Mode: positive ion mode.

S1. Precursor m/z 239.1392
[239.1391]=1.000 (C12H19N2O3+ precursor),
[227.0662]=0.027,
[222.0763]=0.028,
[221.1283]=0.049 (C12H17N2O2+ loss of H2O),
[198.1129]=0.027,
[195.1133]=0.028,
[194.1377]=0.087,
[194.0816]=0.112 (C10H12NO3+ loss of C2H7N),
[193.1341]=0.883 (C11H17N2O+ loss of CH2O2),
[179.1182]=0.047 (C10H15N2O+ loss of C2H4O2),
[167.0817]=0.027,
[163.0756]=0.078 (C10H11O2+ loss of C2H8N2O),
[133.0863]=0.048,
[133.0649]=0.059 (C9H9O+),
[116.1072]=0.055 (C6H14NO+),
[105.0700]=0.032,
[98.0965]=0.058 (C6H12N+),
[89.0598]=0.130,
[87.0442]=0.050 (C4H7O2+),
[86.0602]=0.032,
[84.0809]=0.041 (C5H10N+),
[84.0445]=0.033,
[74.0603]=0.067 (C3H8NO+),
[72.0811]=0.062 (C4H10N+),
[70.0654]=0.051 (C4H8N+),
[56.0500]=0.035 (C3H6N+)
Assignment: The ion is C12H19N2O3+. Estimated probability 0.99. tR 49 s.

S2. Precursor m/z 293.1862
[293.1863]=1.000 (C16H25N2O3+ precursor),
[286.2086]=0.030,
[285.7157]=0.029,
[248.1286]=0.032 (C14H18NO3+ loss of C2H7N),
[223.1447]=0.052 (C12H19N2O2+ loss of C4H6O),
[223.1085]=0.036 (C11H15N2O3+ loss of C5H10),
[200.1288]=0.047 (C10H18NO3+ loss of C6H7N),
[191.1180]=0.092 (C11H15N2O+),
[156.1385]=0.044 (C9H18NO+),
[130.0866]=0.555 (C6H12NO2+),
[121.0650]=0.038 (C8H9O+),
[120.0812]=0.162 (C8H10N+),
[113.0600]=0.050 (C6H9O2+),
[112.0872]=0.036,
[102.0917]=0.044 (C5H12NO+),
[96.0445]=0.064 (C5H6NO+),
[94.0652]=0.109 (C6H8N+),
[92.9935]=0.031,
[90.9768]=0.061,
[88.0759]=0.054 (C4H10NO+),
[86.0966]=0.236 (C5H12N+),
[85.0648]=0.045 (C5H9O+),
[84.0810]=0.515 (C5H10N+),
[84.0446]=0.032 (C4H6NO+),
[72.0811]=0.068 (C4H10N+),
[72.0533]=0.027,
[71.0494]=0.043 (C4H7O+),
[70.0656]=0.038 (C4H8N+)
Assignment: The ion is C16H25N2O3+. Class: Carboxylic acids and derivatives. Estimated probability 0.99. tR 50 s.

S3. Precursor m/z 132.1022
[132.1023]=0.057 (C6H14NO2+ precursor),
[125.0030]=0.042,
[122.0195]=0.069,
[113.9639]=0.135,
[106.9921]=0.045,
[97.0076]=0.033,
[90.9477]=0.049,
[88.0395]=0.040 (C3H6NO2+ loss of C3H8),
[87.0999]=0.072,
[86.0966]=1.000 (C5H12N+ loss of CH2O2),
[74.0239]=0.049 (C2H4NO2+ loss of C4H10),
[72.9374]=0.161,
[72.0811]=0.030,
[69.0702]=0.066 (C5H9+ loss of CH5NO2)
Assignment: Ion C6H14NO2+, likely [M+H]+ of C6H13NO2; structure open. Class: Carboxylic acids and derivatives. Estimated probability 0.99. tR 51 s.
Ranked candidates for C6H13NO2 [M+H]+: Leucine, CC(C)CC(N)C(=O)O 0.29; Isoleucine, CCC(C)C(N)C(=O)O 0.12; Norleucine, CCCCC(N)C(=O)O 0.05; not listed 0.54

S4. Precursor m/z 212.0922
[212.0920]=0.636 (C10H14NO4+ precursor),
[196.1337]=0.311,
[196.0977]=0.150,
[195.1229]=0.123,
[195.0769]=0.322,
[194.1179]=0.120,
[194.0818]=0.302 (C10H12NO3+ loss of H2O),
[166.0865]=0.182 (C9H12NO2+ loss of CH2O2),
[166.0501]=0.126 (C8H8NO3+ loss of C2H6O),
[138.0556]=0.108 (C7H8NO2+ loss of C3H6O2),
[126.0918]=0.266 (C7H12NO+ loss of C3H2O3),
[126.0553]=0.159 (C6H8NO2+ loss of C4H6O2),
[125.0712]=0.113,
[123.0809]=0.132 (C8H11O+ loss of C2H3NO3),
[112.0396]=0.235 (C5H6NO2+),
[111.0443]=0.127 (C6H7O2+),
[109.0652]=0.151 (C7H9O+),
[98.0602]=0.159 (C5H8NO+),
[88.0758]=1.000 (C4H10NO+),
[86.0966]=0.324,
[86.0602]=0.171 (C4H8NO+),
[84.0446]=0.115 (C4H6NO+),
[83.0857]=0.197 (C6H11+),
[81.0337]=0.110 (C5H5O+),
[72.0811]=0.252 (C4H10N+),
[71.0496]=0.153 (C4H7O+),
[70.0655]=0.469 (C4H8N+),
[57.0705]=0.113 (C4H9+)
Assignment: Ion C10H14NO4+, likely [M+H]+ of C10H13NO4; structure open. Estimated probability 0.91. tR 53 s.

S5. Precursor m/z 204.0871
[181.9513]=0.092,
[178.0503]=0.186,
[169.0861]=0.382,
[163.9405]=0.201,
[162.0762]=0.562 (C6H12NO4+ loss of C2H2O),
[158.1178]=0.112,
[158.0811]=0.199 (C7H12NO3+ loss of CH2O2),
[158.0450]=0.210 (C6H8NO4+ loss of C2H6O),
[141.0917]=0.100,
[138.0555]=0.170 (C7H8NO2+ loss of CH6O3),
[130.1229]=0.118,
[130.0503]=0.192 (C5H8NO3+ loss of C3H6O2),
[128.9514]=0.151,
[126.0556]=0.094 (C6H8NO2+ loss of C2H6O3),
[125.0602]=0.115 (C7H9O2+ loss of CH5NO3),
[123.0805]=0.168,
[120.0810]=0.224,
[116.0708]=1.000 (C5H10NO2+ loss of C3H4O3),
[116.0343]=0.096 (C4H6NO3+ loss of C4H8O2),
[109.0649]=0.451 (C7H9O+ loss of CH5NO4),
[99.0441]=0.109 (C5H7O2+),
[90.9767]=0.103,
[88.0393]=0.380 (C3H6NO2+),
[86.0966]=0.170 (C5H12N+),
[84.9598]=0.095,
[84.0809]=0.102 (C5H10N+),
[81.0700]=0.113 (C6H9+),
[60.0448]=0.101 (C2H6NO+)
Assignment: Ion C8H14NO5+, likely [M+H]+ of C8H13NO5; structure open. Class: Carboxylic acids and derivatives. Estimated probability 0.95. tR 54 s.
Ranked candidates for C8H13NO5 [M+H]+: 2-acetamido-4-ethoxy-4-oxobutanoic acid, CCOC(=O)CC(NC(C)=O)C(=O)O (in silico) 0.15; not listed 0.85

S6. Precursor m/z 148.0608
[148.0608]=0.068 (C5H10NO4+ precursor),
[130.9669]=0.124,
[130.0867]=0.037,
[130.0502]=0.242 (C5H8NO3+ loss of H2O),
[130.0084]=0.049,
[125.9613]=0.064,
[107.9505]=0.065,
[102.0551]=0.287 (C4H8NO2+ loss of CH2O2),
[97.0077]=0.059,
[89.9399]=0.054,
[88.9526]=0.055,
[88.0394]=0.069 (C3H6NO2+ loss of C2H4O2),
[87.0441]=0.059,
[84.0810]=0.062,
[84.0445]=1.000 (C4H6NO+ loss of CH2O2 + H2O),
[74.0603]=0.031,
[56.0500]=0.040 (C3H6N+ loss of C2H4O4)
Assignment: Level 3: C5H9NO4 | [M+H]+ | glutamic acid or isomer | NC(CCC(=O)O)C(=O)O. Compound class: Organic acids and derivatives > Carboxylic acids and derivatives. tR 55 s.

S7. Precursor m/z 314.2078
[314.2074]=0.856 (C15H28N3O4+ precursor),
[268.2020]=0.174 (C14H26N3O2+ loss of CH2O2),
[216.1430]=0.149,
[215.1392]=1.000 (C10H19N2O3+ loss of C5H9NO),
[207.9926]=0.047,
[205.0789]=0.053,
[197.1291]=0.187 (C10H17N2O2+),
[194.8042]=0.049,
[185.0925]=0.075 (C8H13N2O3+),
[183.0515]=0.050,
[172.1879]=0.044,
[169.1338]=0.144 (C9H17N2O+),
[156.0771]=0.097 (C6H10N3O2+),
[155.9778]=0.040,
[149.0601]=0.058 (C9H9O2+),
[130.0867]=0.062 (C6H12NO2+),
[124.8572]=0.046,
[116.0709]=0.120 (C5H10NO2+),
[110.0716]=0.223 (C5H8N3+),
[95.0605]=0.058 (C5H7N2+),
[86.0965]=0.069 (C5H12N+),
[84.0809]=0.128 (C5H10N+),
[82.0768]=0.043,
[72.0811]=0.300 (C4H10N+),
[70.0654]=0.773 (C4H8N+)
Assignment: Ion C15H28N3O4+, likely [M+H]+ of C15H27N3O4; structure open. Estimated probability 0.95. tR 63 s.
Ranked candidates for C15H27N3O4 [M+H]+: Val-Pro-Val, CC(C)C(N)C(=O)N1CCCC1C(=O)NC(C(=O)O)C(C)C 0.22; Pro-Val-Val, CC(C)C(NC(=O)C(NC(=O)C1CCCN1)C(C)C)C(=O)O 0.08; Val-Val-Pro, CC(C)C(N)C(=O)NC(C(=O)N1CCCC1C(=O)O)C(C)C 0.06; not listed 0.64

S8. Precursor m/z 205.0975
[189.0744]=0.120,
[188.0710]=1.000 (C11H10NO2+ loss of NH3),
[170.0602]=0.033 (C11H8NO+ loss of H2O + NH3),
[159.0918]=0.076 (C10H11N2+ loss of CH2O2),
[147.0637]=0.060,
[146.0604]=0.683 (C9H8NO+ loss of C2H5NO),
[144.0811]=0.104 (C10H10N+ loss of CH3NO2),
[132.0811]=0.036 (C9H10N+ loss of C2H3NO2),
[118.0653]=0.061 (C8H8N+ loss of C3H5NO2)
Assignment: C11H12N2O2, seen as [M+H]+. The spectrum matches Tryptophan, c1ccc2[nH]cc(CC(N)C(=O)O)c2c1 (MSI level 2). The spectrum does not separate it from O=C(O)CNCc1c[nH]c2ccccc12. Belongs to Organoheterocyclic compounds > Indoles and derivatives. tR 64 s.

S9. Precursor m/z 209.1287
[209.1288]=1.000 (C11H17N2O2+ precursor),
[204.0552]=0.028,
[197.0562]=0.026,
[194.0455]=0.027,
[192.1218]=0.025,
[191.1182]=0.091 (C11H15N2O+ loss of H2O),
[187.0086]=0.068,
[181.0976]=0.073 (C9H13N2O2+ loss of C2H4),
[164.0709]=0.030 (C9H10NO2+ loss of C2H7N),
[163.1229]=0.037 (C10H15N2+ loss of CH2O2),
[163.0279]=0.056,
[149.1475]=0.026,
[149.1078]=0.055 (C9H13N2+ loss of C2H4O2),
[149.0599]=0.034 (C9H9O2+ loss of C2H8N2),
[147.0921]=0.072 (C9H11N2+ loss of C2H6O2),
[140.0347]=0.054,
[131.0858]=0.033 (C10H11+ loss of CH6N2O2),
[120.0811]=0.031 (C8H10N+ loss of C3H7NO2),
[109.0762]=0.076 (C6H9N2+),
[107.0493]=0.041 (C7H7O+),
[101.0597]=0.035 (C5H9O2+),
[91.8893]=0.030,
[89.0599]=0.032,
[87.0441]=0.084 (C4H7O2+),
[86.0966]=0.050 (C5H12N+),
[70.0655]=0.132 (C4H8N+),
[64.0161]=0.026,
[59.0497]=0.038 (C3H7O+)
Assignment: The ion is C11H17N2O2+. Estimated probability 0.97. tR 72 s.

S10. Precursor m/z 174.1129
[174.1128]=0.090 (C8H16NO3+ precursor),
[158.0031]=0.033,
[157.1052]=0.086,
[156.1021]=1.000 (C8H14NO2+ loss of H2O),
[146.0603]=0.186,
[139.0759]=0.035,
[138.0918]=0.049 (C8H12NO+ loss of 2 H2O),
[130.0656]=0.073,
[126.0916]=0.054 (C7H12NO+ loss of CH4O2),
[125.0029]=0.111,
[114.0916]=0.030,
[111.0806]=0.050 (C7H11O+ loss of CH5NO2),
[110.0967]=0.051 (C7H12N+ loss of CH2O2 + H2O),
[110.0604]=0.036,
[106.9921]=0.067,
[100.1122]=0.035,
[100.0760]=0.060 (C5H10NO+ loss of C3H6O2),
[97.0649]=0.081 (C6H9O+ loss of C2H7NO2),
[95.0857]=0.079 (C7H11+ loss of CH5NO3),
[93.0701]=0.033,
[86.0602]=0.038,
[72.0448]=0.053 (C3H6NO+),
[69.0702]=0.080 (C5H9+)
Assignment: Ion C8H16NO3+, likely [M+H]+ of C8H15NO3; structure open. Estimated probability 0.78. tR 77 s.
Ranked candidates for C8H15NO3 [M+H]+: 8-amino-3-oxooctanoic acid, NCCCCCC(=O)CC(=O)O 0.10; not listed 0.90

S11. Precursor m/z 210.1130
[210.1129]=1.000 (C11H16NO3+ precursor),
[197.0560]=0.029,
[195.0766]=0.026,
[183.1497]=0.052,
[183.1128]=0.036,
[164.0704]=0.026,
[149.0600]=0.077 (C9H9O2+ loss of C2H7NO),
[105.0334]=0.039 (C7H5O+),
[98.0602]=0.035 (C5H8NO+),
[97.0478]=0.037,
[96.0445]=0.854 (C5H6NO+),
[94.0289]=0.027,
[91.8892]=0.026,
[87.0442]=0.047 (C4H7O2+),
[86.0966]=0.124 (C5H12N+),
[70.0655]=0.119 (C4H8N+),
[69.0703]=0.089 (C5H9+),
[59.0496]=0.037 (C3H7O+)
Assignment: The ion is C11H16NO3+. Estimated probability 0.99. tR 77 s.

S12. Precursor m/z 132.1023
[132.1022]=0.059 (C6H14NO2+ precursor),
[125.0028]=0.105,
[122.0194]=0.082,
[113.9639]=0.254,
[106.9921]=0.069,
[99.0033]=0.047,
[97.0078]=0.035,
[90.9478]=0.111,
[88.0043]=0.035,
[87.1000]=0.055,
[86.0965]=1.000 (C5H12N+ loss of CH2O2),
[86.0602]=0.047 (C4H8NO+ loss of C2H6O),
[72.9374]=0.309,
[72.0811]=0.066 (C4H10N+ loss of C2H4O2),
[69.0702]=0.044 (C5H9+ loss of CH5NO2)
Assignment: Ion C6H14NO2+, likely [M+H]+ of C6H13NO2; structure open. Class: Carboxylic acids and derivatives. Estimated probability 0.98. tR 91 s.
Ranked candidates for C6H13NO2 [M+H]+: Leucine, CC(C)CC(N)C(=O)O 0.29; Isoleucine, CCC(C)C(N)C(=O)O 0.12; Norleucine, CCCCC(N)C(=O)O 0.05; not listed 0.54

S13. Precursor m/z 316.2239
[286.2039]=0.035,
[266.2104]=0.033,
[227.1752]=0.145 (C12H23N2O2+ loss of C3H7NO2),
[216.1230]=0.046 (C10H18NO4+),
[203.1395]=0.114 (C9H19N2O3+),
[200.1845]=0.073,
[199.1812]=0.349 (C11H23N2O+),
[166.0864]=0.041 (C9H12NO2+),
[157.0972]=0.052 (C7H13N2O2+),
[116.0711]=0.051 (C5H10NO2+),
[87.0998]=0.032,
[87.0442]=0.040,
[86.0965]=1.000 (C5H12N+),
[84.0808]=0.074 (C5H10N+),
[72.0810]=0.038,
[70.0654]=0.072 (C4H8N+)
Assignment: Ion C15H30N3O4+, likely [M+H]+ of C15H29N3O4; structure open. Class: Polypeptides. Estimated probability 0.97. tR 94 s.
Ranked candidates for C15H29N3O4 [M+H]+: Ile-Ile-Ala, CCC(C)C(N)C(=O)NC(C(=O)NC(C)C(=O)O)C(C)CC 0.08; Leu-Leu-Ala, CC(C)CC(N)C(=O)NC(CC(C)C)C(=O)NC(C)C(=O)O 0.06; Ile-Leu-Ala, CCC(C)C(N)C(=O)NC(CC(C)C)C(=O)NC(C)C(=O)O 0.06; Leu-Ile-Ala, CCC(C)C(NC(=O)C(N)CC(C)C)C(=O)NC(C)C(=O)O 0.05; not listed 0.75

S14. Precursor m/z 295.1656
[295.1655]=0.352 (C15H23N2O4+ precursor),
[278.1140]=0.113,
[260.1033]=0.076,
[253.1552]=0.069 (C13H21N2O3+ loss of C2H2O),
[236.1283]=0.168 (C13H18NO3+ loss of C2H5NO),
[227.0257]=0.043,
[191.1181]=0.058 (C11H15N2O+),
[164.0833]=0.035,
[158.9645]=0.049,
[136.0763]=0.054 (C8H10NO+),
[132.1214]=0.051,
[131.1183]=1.000 (C6H15N2O+),
[130.0871]=0.050 (C6H12NO2+),
[123.0443]=0.192 (C7H7O2+),
[121.1014]=0.041 (C9H13+),
[120.0811]=0.038,
[115.0949]=0.043,
[114.0916]=0.847 (C6H12NO+),
[113.1077]=0.050 (C6H13N2+),
[103.0391]=0.038,
[90.9767]=0.127,
[89.0599]=0.060,
[87.0440]=0.058 (C4H7O2+),
[86.0966]=0.051 (C5H12N+),
[84.0810]=0.136 (C5H10N+),
[80.9480]=0.042,
[72.0811]=0.230 (C4H10N+),
[70.0655]=0.133 (C4H8N+)
Assignment: Ion C15H23N2O4+, likely [M+H]+ of C15H22N2O4; structure open. Class: Phenols. Estimated probability 0.97. tR 116 s.
Ranked candidates for C15H22N2O4 [M+H]+: CC(=O)NCCCCNC(=O)CCc1ccc(O)c(O)c1 (in silico) 0.22; not listed 0.78

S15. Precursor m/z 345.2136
[327.3628]=0.039,
[311.1604]=0.079,
[227.1757]=0.057 (C12H23N2O2+),
[215.1391]=0.436 (C10H19N2O3+),
[214.1189]=0.267 (C9H16N3O3+),
[200.1400]=0.135 (C9H18N3O2+),
[199.1810]=0.148 (C11H23N2O+),
[187.1277]=0.088,
[186.1242]=1.000 (C8H16N3O2+),
[183.1133]=0.054 (C9H15N2O2+),
[169.0975]=0.171 (C8H13N2O2+),
[155.1182]=0.044 (C8H15N2O+),
[152.0707]=0.045 (C8H10NO2+),
[141.1025]=0.193 (C7H13N2O+),
[132.1024]=0.053 (C6H14NO2+),
[130.0863]=0.047 (C6H12NO2+),
[129.1026]=0.057 (C6H13N2O+),
[127.0868]=0.105 (C6H11N2O+),
[104.0530]=0.119,
[91.8893]=0.038,
[89.0598]=0.067 (C4H9O2+),
[88.0394]=0.062 (C3H6NO2+),
[87.0554]=0.042 (C3H7N2O+),
[86.0966]=0.448 (C5H12N+),
[84.0808]=0.059 (C5H10N+),
[72.0811]=0.444 (C4H10N+),
[70.0655]=0.238 (C4H8N+),
[56.0501]=0.040 (C3H6N+)
Assignment: Ion C15H29N4O5+, likely [M+H]+ of C15H28N4O5; structure open. Estimated probability 0.97. tR 116 s.

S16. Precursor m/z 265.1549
[265.1546]=0.084 (C14H21N2O3+ precursor),
[248.0918]=0.035,
[220.0970]=0.037,
[177.0549]=0.081,
[166.0865]=0.151 (C9H12NO2+ (*NC(Cc1ccccc1)C(=O)O)),
[122.0715]=0.048,
[120.0811]=0.094 (C8H10N+ phenylalanine immonium),
[73.0844]=0.040,
[72.0811]=1.000 (C4H10N+ valine immonium),
[55.0548]=0.053 (C4H7+)
Assignment: [M+H]+ of Valylphenylalanine (C14H20N2O3); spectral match. CC(C)C(N)C(=O)NC(Cc1ccccc1)C(=O)O. (Organic acids and derivatives / Carboxylic acids and derivatives). tR 118 s.

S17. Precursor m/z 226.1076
[226.1072]=0.378 (C11H16NO4+ precursor),
[208.0971]=0.225 (C11H14NO3+ loss of H2O),
[198.0767]=0.228 (C9H12NO4+ loss of C2H4),
[181.0978]=0.136,
[181.0688]=0.100,
[180.1024]=0.092 (C10H14NO2+ loss of CH2O2),
[180.0658]=1.000 (C9H10NO3+ loss of C2H6O),
[166.0865]=0.094 (C9H12NO2+ loss of C2H4O2),
[166.0502]=0.168 (C8H8NO3+ loss of C3H8O),
[163.9403]=0.113,
[158.9638]=0.110,
[152.0708]=0.451 (C8H10NO2+ loss of C3H6O2),
[149.0963]=0.105 (C10H13O+ loss of CH3NO3),
[145.1014]=0.101,
[138.0554]=0.353 (C7H8NO2+ loss of C4H8O2),
[134.0605]=0.166 (C8H8NO+ loss of C3H8O3),
[124.0761]=0.141 (C7H10NO+),
[123.0807]=0.097 (C8H11O+),
[120.0445]=0.152 (C7H6NO+),
[116.0709]=0.140 (C5H10NO2+),
[110.0602]=0.139 (C6H8NO+),
[109.0650]=0.186 (C7H9O+),
[90.9767]=0.869,
[86.0965]=0.437 (C5H12N+),
[86.0602]=0.199 (C4H8NO+),
[81.0701]=0.132 (C6H9+),
[70.0655]=0.136 (C4H8N+),
[69.0702]=0.093 (C5H9+)
Assignment: The ion is C11H16NO4+. Estimated probability 0.99. tR 121 s.

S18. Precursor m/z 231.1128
[231.1129]=0.168 (C13H15N2O2+ precursor),
[215.0899]=0.048,
[214.0866]=0.285 (C13H12NO2+ loss of NH3),
[189.0744]=0.039,
[188.0710]=0.302 (C11H10NO2+ loss of C2H5N),
[168.0809]=0.168 (C12H10N+ loss of CH5NO2),
[159.0998]=0.117,
[158.0965]=1.000 (C11H12N+ loss of C2H3NO2),
[154.0653]=0.067 (C11H8N+ loss of C2H7NO2),
[146.0603]=0.125 (C9H8NO+ loss of C4H7NO),
[144.0812]=0.082 (C10H10N+ loss of C3H5NO2),
[130.0654]=0.157 (C9H8N+ indolylmethyl (quinolinium)),
[74.0239]=0.055 (C2H4NO2+)
Assignment: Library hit: Tetrahydroharman-3-carboxylic acid; C13H14N2O2; [M+H]+; CC1NC(C(=O)O)Cc2c1[nH]c1ccccc21. Compound class: Harmala alkaloids. tR 123 s.

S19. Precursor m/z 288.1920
[222.0213]=0.032,
[180.9949]=0.060,
[157.0972]=0.216 (C7H13N2O2+),
[143.1181]=0.173 (C7H15N2O+),
[132.1022]=0.122 (C6H14NO2+),
[130.1059]=0.074,
[129.1025]=1.000 (C6H13N2O+),
[86.0965]=0.253 (C5H12N+),
[72.0811]=0.291 (C4H10N+)
Assignment: Ion C13H26N3O4+, likely [M+H]+ of C13H25N3O4; structure open. Class: Carboxylic acids and derivatives. Estimated probability 0.99. tR 127 s.
Ranked candidates for C13H25N3O4 [M+H]+: Gly-Val-Leu, CC(C)CC(NC(=O)C(NC(=O)CN)C(C)C)C(=O)O 0.32; Gly-Val-Ile, CCC(C)C(NC(=O)C(NC(=O)CN)C(C)C)C(=O)O 0.07; not listed 0.61

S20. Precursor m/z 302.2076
[231.1703]=0.042 (C11H23N2O3+ loss of C3H5NO),
[186.1324]=0.032,
[185.1289]=0.272 (C9H17N2O2+),
[171.1130]=0.095 (C8H15N2O2+),
[158.1543]=0.038,
[158.1371]=0.070,
[157.1337]=0.831 (C8H17N2O+),
[143.1182]=0.369 (C7H15N2O+),
[132.1023]=0.034,
[118.0864]=0.068 (C5H12NO2+),
[87.0998]=0.051,
[86.0965]=1.000 (C5H12N+),
[84.0808]=0.046 (C5H10N+),
[72.0811]=0.323 (C4H10N+),
[70.0655]=0.042 (C4H8N+)
Assignment: Ion C14H28N3O4+, likely [M+H]+ of C14H27N3O4; structure open. Estimated probability 1.00. tR 129 s.

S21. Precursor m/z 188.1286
[171.1211]=0.055,
[170.1178]=0.589 (C9H16NO2+ loss of H2O),
[157.1054]=0.047,
[156.1021]=0.537 (C8H14NO2+ loss of CH4O),
[140.1074]=0.158 (C8H14NO+ loss of CH4O2),
[139.0950]=0.093,
[138.0918]=1.000 (C8H12NO+ loss of CH6O2),
[125.0964]=0.043 (C8H13O+ loss of CH5NO2),
[111.0999]=0.038,
[111.0806]=0.051 (C7H11O+ loss of C2H7NO2),
[110.0966]=0.459 (C7H12N+ loss of C2H6O3),
[110.0603]=0.253 (C6H8NO+ loss of C3H10O2),
[100.0758]=0.069 (C5H10NO+ loss of C4H8O2),
[97.0649]=0.045 (C6H9O+ loss of C3H9NO2),
[96.0808]=0.055 (C6H10N+ loss of C3H8O3),
[96.0444]=0.061 (C5H6NO+ loss of C4H12O2),
[95.0856]=0.098 (C7H11+ loss of C2H7NO3),
[83.0857]=0.063 (C6H11+),
[82.0654]=0.032,
[69.0703]=0.052 (C5H9+),
[55.0547]=0.035
Assignment: Ion C9H18NO3+, likely [M+H]+ of C9H17NO3; structure open. Estimated probability 0.99. tR 132 s.

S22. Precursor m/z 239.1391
[239.1389]=0.145 (C12H19N2O3+ precursor),
[225.0871]=0.097,
[223.0798]=0.032,
[222.0764]=0.179,
[221.1288]=0.158 (C12H17N2O2+ loss of H2O),
[198.1323]=0.039,
[197.1290]=0.344 (C10H17N2O2+ loss of C2H2O),
[197.0928]=0.032,
[193.1341]=0.093 (C11H17N2O+ loss of CH2O2),
[176.1073]=0.110 (C11H14NO+ loss of CH5NO2),
[175.1234]=0.067 (C11H15N2+ loss of CH2O2 + H2O),
[173.1399]=0.059,
[162.0551]=0.038,
[158.0966]=0.046 (C11H12N+ loss of CH7NO3),
[156.1134]=0.143,
[136.0397]=0.033,
[135.1001]=0.101,
[134.0968]=1.000 (C9H12N+),
[133.0864]=0.047,
[131.1184]=0.053 (C6H15N2O+),
[130.0868]=0.055 (C6H12NO2+),
[114.0916]=0.108 (C6H12NO+),
[113.1076]=0.063 (C6H13N2+),
[89.0598]=0.093,
[87.0442]=0.032,
[84.0810]=0.105 (C5H10N+),
[69.0702]=0.030
Assignment: Ion C12H19N2O3+, likely [M+H]+ of C12H18N2O3; structure open. Class: Carboxylic acids and derivatives. Estimated probability 0.94. tR 136 s.
Ranked candidates for C12H18N2O3 [M+H]+: CC(=O)NC(CCCCn1cccc1)C(=O)O (in silico) 0.13; CC(=O)c1cccn1CCCCC(N)C(=O)O (in silico) 0.06; not listed 0.81

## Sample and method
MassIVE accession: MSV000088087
